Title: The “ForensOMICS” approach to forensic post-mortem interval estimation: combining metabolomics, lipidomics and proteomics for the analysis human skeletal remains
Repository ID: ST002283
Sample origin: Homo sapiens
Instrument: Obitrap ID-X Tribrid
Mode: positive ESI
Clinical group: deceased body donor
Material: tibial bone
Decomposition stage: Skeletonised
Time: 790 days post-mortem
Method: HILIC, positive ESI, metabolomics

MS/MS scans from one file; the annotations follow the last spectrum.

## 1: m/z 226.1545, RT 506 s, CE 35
- +++ [above 20% of base peak]: 70.0647 [C4H8N+] 84.0804 [C5H10N+] 125.0704 [C6H9N2O+] 209.1278 [C11H17N2O2+ (loss of NH3)] 226.1543 [C11H20N3O2+ (precursor)]
- ++ [5-20%]: 74.9106 87.9808 96.1147 116.9714 154.0730 [C7H10N2O2+•] 174.8915 181.1328 [C10H17N2O+ (loss of CH3NO)] 208.1164
## 2: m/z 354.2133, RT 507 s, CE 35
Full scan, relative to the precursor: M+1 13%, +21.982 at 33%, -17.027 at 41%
- +++ [above 20% of base peak]: 70.0648 [C4H8N+] 72.0804 [C4H10N+] 127.0860 [C6H11N2O+] 129.1017 [C6H13N2O+] 155.0810 [C7H11N2O2+] 283.1385 [C12H19N4O4+ (loss of C4H9N)]
- ++ [5-20%]: 81.1020 89.0741 203.0366 208.1069 [C10H14N3O2+] 226.1177 [C10H16N3O3+] 325.8741 352.0865 354.2136 [C16H28N5O4+ (precursor)]
## 3: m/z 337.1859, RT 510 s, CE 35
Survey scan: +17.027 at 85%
- +++ [above 20% of base peak]: 70.0647 [C4H8N+] 86.0596 [C4H8NO+] 127.0862 [C6H11N2O+] 169.9103 171.0755 [C7H11N2O3+] 240.1334 [C11H18N3O3+ (loss of C5H7NO)] 268.1279 [C12H18N3O4+ (loss of C4H7N)] 269.8054 337.1858 [C16H25N4O4+ (precursor)]
- ++ [5-20%]: 211.1071 [C10H15N2O3+] 272.2082
## 4: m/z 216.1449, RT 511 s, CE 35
- +++ [above 20% of base peak]: 72.0803 [C4H10N+] 86.0596 [C4H8NO+] 109.0097 112.0753 [C6H10NO+] 128.0812 [C5H10N3O+ (loss of C3H8N2O)] 157.0964 [C7H13N2O2+ (loss of CH5N3)] 216.1450 [C8H18N5O2+ (precursor)]
## 5: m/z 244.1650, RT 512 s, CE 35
- +++ [above 20% of base peak]: 86.0596 [C4H8NO+] 131.0810 [C5H11N2O2+] 145.0965 [C6H13N2O2+ (loss of C5H9NO)]
- ++ [5-20%]: 71.0543 86.0961 [C5H12N+] 109.0697 119.1490
## 6: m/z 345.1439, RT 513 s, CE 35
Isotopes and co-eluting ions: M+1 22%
- +++ [above 20% of base peak]: 136.0751 [C8H10NO+ tyrosine immonium]
- ++ [5-20%]: 91.0537 [C7H7+ benzyl/tropylium] 119.0485 [C8H7O+]
- + [below 5%]: 74.0263 83.0216 89.0592 123.0438 [C7H7O2+] 165.0542 [C9H9O3+ (piece *C(Cc1ccc(O)cc1)C(=O)O)] 182.0804 [C9H12NO3+] 281.8695 285.2480
## 7: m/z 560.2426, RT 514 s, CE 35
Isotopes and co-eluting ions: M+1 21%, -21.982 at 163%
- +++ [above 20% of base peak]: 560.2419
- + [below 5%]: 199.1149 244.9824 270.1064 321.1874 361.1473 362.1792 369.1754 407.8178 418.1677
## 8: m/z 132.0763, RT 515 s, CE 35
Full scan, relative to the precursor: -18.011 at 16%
- +++ [above 20% of base peak]: 60.0553 69.0695 72.0552 86.0960 90.0545 [C3H8NO2+ (loss of CH2N2)] 132.0762 [C4H10N3O2+ (precursor)]
- ++ [5-20%]: 61.9392 66.0455 73.0280 [C3H5O2+ (loss of CH5N3)] 114.0654 [C4H8N3O+ (loss of H2O)]
## 9: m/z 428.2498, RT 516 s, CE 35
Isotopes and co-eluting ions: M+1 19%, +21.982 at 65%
- +++ [above 20% of base peak]: 70.0649 [C4H8N+] 72.0806 [C4H10N+] 79.9839 99.1012 115.1574 127.0863 [C6H11N2O+] 155.0809 [C7H11N2O2+] 169.1334 [C9H17N2O+] 197.1279 [C10H17N2O2+] 272.1602 325.2213 [C16H29N4O3+] 327.2780 329.1813 352.6983
- ++ [5-20%]: 78.0554 [C2H8NO2+]
## 10: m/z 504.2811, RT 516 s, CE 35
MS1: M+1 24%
- +++ [above 20% of base peak]: 147.0761 [C5H11N2O3+] 244.1284 [C10H18N3O4+]
- ++ [5-20%]: 70.0647 [C4H8N+] 80.0259 120.0805 [C8H10N+] 133.0851 168.9671 213.0357 218.1317 226.2256
## 11: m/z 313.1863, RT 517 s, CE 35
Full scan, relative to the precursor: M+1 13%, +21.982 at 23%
- +++ [above 20% of base peak]: 70.0647 [C4H8N+] 86.0596 [C4H8NO+] 143.1173 [C7H15N2O+]
- ++ [5-20%]: 60.0451 127.0859 [C6H11N2O+] 129.1015 [C6H13N2O+] 143.0810 [C6H11N2O2+] 155.0815 [C7H11N2O2+] 171.0755 [C7H11N2O3+] 200.1385 [C9H18N3O2+] 211.1547 [C10H19N4O+]
## 12: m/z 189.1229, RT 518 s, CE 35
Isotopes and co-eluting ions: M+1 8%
- +++ [above 20% of base peak]: 86.0960 [C5H12N+] 132.1013 [C6H14NO2+ (loss of C2H3NO)]
- ++ [5-20%]: 143.1173 [C7H15N2O+ (loss of CH2O2)]
- + [below 5%]: 58.9198 120.9647 148.1007

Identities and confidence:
1 (226.1545): C11H20N3O2+; most likely C11H19N3O2 as [M+H]+. No structure assigned. Class: Carboxylic acids and derivatives.
Possible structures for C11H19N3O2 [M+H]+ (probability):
NCCCCC1NC(=O)C2CCCN2C1=O 0.30
something else 0.70
2 (354.2133): C16H28N5O4+; most likely C16H27N5O4 as [M+H]+. No structure assigned.
Possible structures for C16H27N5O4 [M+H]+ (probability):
CC(NC(=O)C1CCCN1C(=O)CN)C(=O)NCC(=O)N1CCCC1 (in silico) 0.09
CNC(=O)C1CCCN1C(=O)C(C)NC(=O)C1CCCN1C(=O)CN (in silico) 0.03
something else 0.88
3 (337.1859): C16H25N4O4+; most likely C16H24N4O4 as [M+H]+. No structure assigned.
4 (216.1449): C8H18N5O2+; most likely C8H17N5O2 as [M+H]+. No structure assigned. Class: Carboxylic acids and derivatives.
Possible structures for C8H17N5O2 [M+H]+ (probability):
CC(NC(=O)CCCN=C(N)N)C(N)=O (in silico) 0.22
something else 0.78
5 (244.1650): C11H22N3O3+; most likely C11H21N3O3 as [M+H]+. No structure assigned.
Possible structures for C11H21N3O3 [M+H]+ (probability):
CCC(C)C(N)C(=O)N1CC(O)CC1C(N)=O 0.07
CC(C)CC(N)C(=O)N1CC(O)CC1C(N)=O (in silico) 0.03
something else 0.90
6 (345.1439): Neutral formula C18H20N2O5 ([M+H]+); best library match Tyr-Tyr, SMILES c1(CC(N)C(O)=NC(Cc2ccc(O)cc2)C(=O)O)ccc(O)cc1.
7 (560.2426): Unknown.
8 (132.0763): C4H10N3O2+; most likely C4H9N3O2 as [M+H]+. No structure assigned.
Possible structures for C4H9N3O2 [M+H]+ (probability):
3-Guanidinopropionic acid, NC(N)=NCCC(=O)O 0.49
3-(hydrazinylmethylideneamino)propanoic acid, NN=CNCCC(=O)O 0.05
something else 0.46
9 (428.2498): C19H34N5O6+; most likely C19H33N5O6 as [M+H]+. No structure assigned. Class: Polypeptides.
Possible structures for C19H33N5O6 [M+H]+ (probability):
CC(C)C(N)C(=O)NCC(=O)N1CCCC1C(=O)NC(C(=O)NCC(=O)O)C(C)C (in silico) 0.15
CC(C)C(N)C(=O)N1CCCC1C(=O)NCC(=O)NC(C(=O)NCC(=O)O)C(C)C 0.10
something else 0.75
10 (504.2811): The ion is C25H38N5O6+. Class: Polypeptides.
11 (313.1863): C14H25N4O4+; most likely C14H24N4O4 as [M+H]+. No structure assigned. Class: Carboxylic acids and derivatives.
12 (189.1229): C8H17N2O3+; most likely C8H16N2O3 as [M+H]+. No structure assigned. Class: Carboxylic acids and derivatives.
Possible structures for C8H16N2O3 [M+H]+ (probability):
Gly-Ile, CCC(C)C(NC(=O)CN)C(=O)O 0.16
Gly-Leu, CC(C)CC(NC(=O)CN)C(=O)O 0.12
something else 0.72
